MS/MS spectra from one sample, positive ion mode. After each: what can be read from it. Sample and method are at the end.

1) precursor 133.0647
79.054 4 C6H7+
91.054 7 C7H7+
103.054 3 C8H7+
105.070 59 C8H9+
115.054 3 C9H7+
131.085 2
133.065 100 precursor
Assignment: Ion formula C9H9O+; adduct and structure open. (p = 1.00). Elutes at 3.2 min.

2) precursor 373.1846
81.070 18 C6H9+
83.049 34 C5H7O+
83.086 26 C6H11+
93.070 18 C7H9+
97.101 84 C7H13+
101.060 74 C5H9O2+
107.085 31 C8H11+
111.044 88 C6H7O2+
125.096 100
129.054 36 C6H9O3+
135.080 16
189.112 54 C9H17O4+
227.127 33 C12H19O4+
373.186 64 precursor
Assignment: Ion formula C18H29O8+; adduct and structure open. Another ion of the same compound would help confirm this. (p = 0.90). Elutes at 3.7 min.

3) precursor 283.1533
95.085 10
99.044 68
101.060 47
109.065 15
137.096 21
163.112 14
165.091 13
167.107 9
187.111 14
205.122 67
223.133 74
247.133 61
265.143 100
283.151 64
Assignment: No annotation. Elutes at 3.3 min.

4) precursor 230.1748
81.070 8 C6H9+
83.085 13 C6H11+
93.070 6 C7H9+
95.085 6 C7H11+
100.075 8 C5H10NO+
107.086 9 C8H11+
109.101 7 C8H13+
110.104 7
111.080 10 C7H11O+
149.133 31 C11H17+
166.158 34 C11H20N+
167.142 8 C11H19O+
184.169 10 C11H22NO+
212.164 100 C12H22NO2+
Assignment: Ion C12H24NO3+, likely [M+H]+ of C12H23NO3; structure open. (p = 0.98). Elutes at 3.7 min.
Candidates for C12H23NO3 [M+H]+, with the chance of each: 12-amino-12-oxododecanoic acid, NC(=O)CCCCCCCCCCC(=O)O (in silico) 0.21; none of these 0.79

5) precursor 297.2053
79.054 33 C6H7+
81.070 74 C6H9+
83.086 31 C6H11+
93.070 61 C7H9+
95.085 78 C7H11+
107.085 50 C8H11+
109.101 47 C8H13+
111.080 100 C7H11O+
121.101 85
135.116 34 C10H15+
139.112 27 C9H15O+
233.189 24 C16H25O+
279.231 22
297.206 26 precursor
Assignment: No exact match. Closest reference: Brassylic acid, O=C(O)CCCCCCCCCCCC(=O)O ([M+H-H2O]+ 227.1642), shifted by +70.0419 (+C4H6O). That gives C17H29O4+. The scaffold is a hypothesis. Elutes at 4.9 min.

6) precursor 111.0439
82.989 2
83.049 46 C5H7O+
93.033 19 C6H5O+
93.070 3
111.044 100 precursor
Assignment: Ion formula C6H7O2+; adduct and structure open. May be an in-source fragment. (p = 1.00). Elutes at 1.7 min.

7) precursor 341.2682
81.070 35 C6H9+
83.085 22 C6H11+
85.101 43 C6H13+
93.070 35 C7H9+
95.085 100 C7H11+
97.101 34 C7H13+
107.085 36 C8H11+
109.101 34 C8H13+
113.096 37 C7H13O+
119.086 20 C9H11+
121.101 39
125.096 29
277.216 59
323.257 21 C20H35O3+
Assignment: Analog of FA 18:2;O; mass difference +44.0262, +C2H4O. Formula C20H36O4, [M+H]+. The formula is firmer than the structure. Elutes at 5.8 min.

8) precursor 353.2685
79.054 40 C6H7+
81.070 95 C6H9+
83.085 61 C6H11+
93.070 85 C7H9+
95.085 100 C7H11+
97.101 30 C7H13+
107.085 79 C8H11+
109.101 56 C8H13+
121.101 83
135.117 57 C10H15+
149.096 37 C10H13O+
153.127 91 C10H17O+
279.231 56 C18H31O2+
353.269 74 precursor
Assignment: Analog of FA 18:2;O; mass difference +56.0262, +C3H4O. So [M+H]+ of C21H36O4. The link is tentative. Elutes at 6.0 min.

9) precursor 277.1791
79.054 55 C6H7+
81.070 85 C6H9+
91.054 41 C7H7+
93.070 100 C7H9+
95.085 72 C7H11+
105.070 50 C8H9+
107.085 75 C8H11+
109.101 61 C8H13+
119.085 46 C9H11+
121.101 73
133.101 55 C10H13+
135.117 71 C10H15+
147.116 52 C11H15+
277.180 77 precursor
Assignment: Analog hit: FA 18:4;O | [M+H-H2O]+ | delta +1.9793 | +O -CH2. Ion formula C17H25O3+. The formula is firmer than the structure. Elutes at 5.8 min.

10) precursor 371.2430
79.054 25 C6H7+
81.070 59 C6H9+
83.086 39 C6H11+
93.070 32 C7H9+
95.085 46 C7H11+
97.101 26 C7H13+
107.085 40 C8H11+
109.101 63 C8H13+
123.117 33 C9H15+
125.096 32
133.101 29 C10H13+
153.091 49 C9H13O2+
279.195 100 C17H27O3+
371.244 30 precursor
Assignment: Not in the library, but it fragments like a known compound (O=C(O)CCCCCCCCCCC(=O)CCCCC(=O)O) offset by +56.0262 = +C3H4O. Ion C20H35O6+, neutral C20H34O6. The formula is firmer than the structure. Elutes at 4.3 min.

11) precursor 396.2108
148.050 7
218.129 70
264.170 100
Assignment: No annotation. Elutes at 3.7 min.

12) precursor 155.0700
81.070 45 C6H9+
85.065 15 C5H9O+
93.070 14 C7H9+
95.049 40 C6H7O+
95.085 28
97.065 50 C6H9O+
99.044 37 C5H7O2+
109.065 62 C7H9O+
109.101 20
111.044 73 C6H7O2+
111.080 26 C7H11O+
137.059 25 C8H9O2+
137.096 15
155.070 100 precursor
Assignment: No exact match. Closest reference: 2-(hydroxymethyl)benzoic acid, O=C(O)c1ccccc1CO ([M+H]+ 153.0546), shifted by +2.0157 (+H2). That gives C8H10O3 ([M+H]+). Treat the relationship as a lead only. Elutes at 1.3 min.

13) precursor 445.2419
81.070 13 C6H9+
83.086 24 C6H11+
97.101 78 C7H13+
107.085 23 C8H11+
109.101 100 C8H13+
119.085 14 C9H11+
125.096 91
137.096 13 C9H13O+
155.106 28 C9H15O2+
173.117 69 C9H17O3+
189.112 68 C9H17O4+
227.128 39 C12H19O4+
427.232 14 C22H35O8+
445.242 55 precursor
Assignment: Tentative composition C22H37O9+. (p = 0.88). Elutes at 4.1 min.

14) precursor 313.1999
81.070 47 C6H9+
85.065 25 C5H9O+
93.070 34 C7H9+
95.085 45 C7H11+
97.065 35 C6H9O+
107.085 48 C8H11+
111.080 54 C7H11O+
121.101 24
123.080 30
125.096 100
133.101 26 C10H13+
151.111 35 C10H15O+
277.179 33 C17H25O3+
295.190 45 C17H27O4+
Assignment: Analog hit: FA 18:2;O3 | [M+H-H2O]+ | delta +1.9793 | +O -CH2. Ion formula C17H29O5+. The link is tentative. Elutes at 4.1 min.

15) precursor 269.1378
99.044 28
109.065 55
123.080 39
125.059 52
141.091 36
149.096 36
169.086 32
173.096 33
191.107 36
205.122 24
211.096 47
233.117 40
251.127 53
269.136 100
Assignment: No annotation. Elutes at 2.6 min.

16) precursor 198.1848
81.070 30 C6H9+
83.086 79 C6H11+
95.085 29 C7H11+
97.101 57 C7H13+
100.075 25 C5H10NO+
107.085 32 C8H11+
111.080 22 C7H11O+
114.091 24 C6H12NO+
121.101 26
124.084 50
152.078 28
163.148 95 C12H19+
181.158 55 C12H21O+
198.185 100 precursor
Assignment: Level 3: related to the [M+H-H2O]+ ion of 3-hydroxylauric acid, CCCCCCCCCC(O)CC(=O)O, with +HN -O (-0.9840 Da). That gives C12H24NO+. Probably O replaced by NH (such as acid to amide); the site is not known. The link is tentative. Elutes at 4.1 min.

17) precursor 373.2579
83.086 100 C6H11+
93.070 15 C7H9+
97.101 63 C7H13+
107.085 27 C8H11+
111.080 73 C7H11O+
125.096 77
129.091 14 C7H13O2+
135.080 21
139.075 55 C8H11O2+
153.091 24 C9H13O2+
157.086 50 C8H13O3+
157.122 20 C9H17O2+
203.127 72 C10H19O4+
217.143 63 C11H21O4+
Assignment: Ion C20H37O6+, likely [M+H]+ of C20H36O6; structure open. Likely class: Fatty Acyls. (p = 0.82). Elutes at 6.6 min.

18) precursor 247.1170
79.054 5 C6H7+
81.070 38 C6H9+
85.065 7 C5H9O+
93.070 6 C7H9+
109.065 68 C7H9O+
111.044 6 C6H7O2+
113.060 13 C6H9O2+
117.054 17 C5H9O3+
127.075 12 C7H11O2+
131.070 5 C6H11O3+
137.060 100 C8H9O2+
155.070 19 C8H11O3+
173.081 16 C8H13O4+
247.117 15 precursor
Assignment: Ion C11H19O6+, likely [M+H]+ of C11H18O6; structure open. (p = 0.75). Elutes at 1.1 min.

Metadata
Species named by the depositors: Homo sapiens
Acquired on: Q Exactive
Extract: ethanol
Material: surface swab
Setting: house
Title: Homechem LCMS data
